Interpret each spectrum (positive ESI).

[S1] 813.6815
86.0961 174 C5H12N+
125.0005 162 C2H6O4P+
184.0738 999 C5H15NO4P+
185.0762 50
Annotation: Level 3: SM 42:2;O2 | C47H93N2O6P | [M+H]+. Eluted at 4.0 min.

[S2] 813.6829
86.0968 174 C5H12N+
125.0005 124 C2H6O4P+
184.0745 999 C5H15NO4P+
185.0790 48
Annotation: Lipid: SM 42:2;O2 (C47H93N2O6P, [M+H]+). Eluted at 4.0 min.

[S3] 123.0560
80.0491 570 C5H6N+ loss of HNCO
96.0432 100 C5H6NO+ loss of HCN
105.0443 49 C6H5N2+ loss of H2O
123.0559 999 precursor
Annotation: Ion C6H7N2O+, likely [M+H]+ of C6H6N2O; structure open. Eluted at 3.9 min.
Candidates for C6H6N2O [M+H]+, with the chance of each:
Nicotinamide, NC(=O)c1cccnc1 49%
Isonicotinamide, NC(=O)c1ccncc1 12%
something else 39%

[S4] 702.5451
79.0551 152 C6H7+
81.0714 121 C6H9+
83.0861 183 C6H11+
86.0976 232 C5H12N+
91.0538 62 C7H7+
93.0708 125 C7H9+
95.0861 208 C7H11+
97.0655 66 C6H9O+
97.1011 86 C7H13+
98.9856 106 H4O4P+
111.1149 65
116.9945 61
124.9995 132 C2H6O4P+
184.0739 999 C5H15NO4P+
337.2751 143 C21H37O3+
339.2915 333 C21H39O3+
364.2651 80
439.3452 134
Annotation: Ion formula C39H77NO7P+; adduct and structure open. Class: Glycerophospholipids. Eluted at 4.1 min.

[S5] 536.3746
81.0687 290 C6H9+
83.0836 270
84.0448 206 C4H6NO+
96.0968 112
98.9864 153
100.0786 125
109.0971 165
135.1138 117
139.0774 99 C8H11O2+
149.1322 104 C11H17+
321.3177 178 C22H41O+
339.2938 224
347.1473 117
364.3486 117
395.3547 999 C25H47O3+ loss of C2H8NO4P
396.3545 203
397.3714 147 C25H49O3+ loss of C2H6NO4P
501.3214 107
Annotation: LPE 22:1, C27H54NO7P, [M+H]+; lysophosphatidylethanolamine by its class-specific fragments. Eluted at 4.1 min.

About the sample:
Mass spectrometer: maXis
Run details: run type: blank
Dataset: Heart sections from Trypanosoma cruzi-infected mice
